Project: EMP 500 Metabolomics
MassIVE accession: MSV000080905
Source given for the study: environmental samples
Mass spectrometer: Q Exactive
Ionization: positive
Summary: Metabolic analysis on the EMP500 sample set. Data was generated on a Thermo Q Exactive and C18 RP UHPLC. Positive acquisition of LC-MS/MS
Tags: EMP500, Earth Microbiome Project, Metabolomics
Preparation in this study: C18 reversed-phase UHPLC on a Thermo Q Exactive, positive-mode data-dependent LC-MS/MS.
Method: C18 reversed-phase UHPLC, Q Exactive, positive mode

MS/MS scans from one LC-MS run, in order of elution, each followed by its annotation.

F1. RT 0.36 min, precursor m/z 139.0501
56.965	230
84.960	134
121.040	999	C6H5N2O+
139.050	51	precursor
ID: Ion C6H7N2O2+, likely [M+H]+ of C6H6N2O2; structure open. Estimated probability 0.98.
Possible structures for C6H6N2O2 [M+H]+ (probability): Urocanic acid, O=C(O)C=Cc1cnc[nH]1: 0.28; 2-methanimidoyl-1H-pyrrole-3-carboxylic acid, N=Cc1[nH]ccc1C(=O)O: 0.05; 2-aminonicotinic acid, Nc1ncccc1C(=O)O: 0.05; none of these: 0.62

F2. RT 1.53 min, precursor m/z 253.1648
54.981	43
84.960	102
87.044	277	C4H7O2+
89.060	999	C4H9O2+
103.039	66	C4H7O3+
133.086	260	C6H13O3+
194.116	111
197.083	73
225.916	65
ID: Ion C11H25O6+, likely [M+H]+ of C11H24O6; structure open. Likely class: Organooxygen compounds. Estimated probability 0.96.
Possible structures for C11H24O6 [M+H]+ (probability): OCCCOCCOCCOCCOCCO (in silico): 0.06; CC(O)COCCOCCOCCOCCO: 0.04; 2,5,8,11,14-Pentaoxahexadecan-16-ol, COCCOCCOCCOCCOCCO: 0.03; none of these: 0.87

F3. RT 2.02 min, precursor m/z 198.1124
74.931	52
106.992	55
110.097	118	C7H12N+
125.003	157
126.956	52
138.091	999	C8H12NO+
139.095	42
156.102	487	C8H14NO2+
158.004	80
176.014	43
ID: Composition C10H16NO3+; not identified further. Estimated probability 0.99.
Possible structures for C10H15NO3 [M+H]+ (probability): (8-methyl-3-oxo-8-azabicyclo[3.2.1]octan-6-yl) acetate, CC(=O)OC1CC2CC(=O)CC1N2C: 0.11; CC(=O)OC1C2OC3CC1N(C)C2C3: 0.03; none of these: 0.86
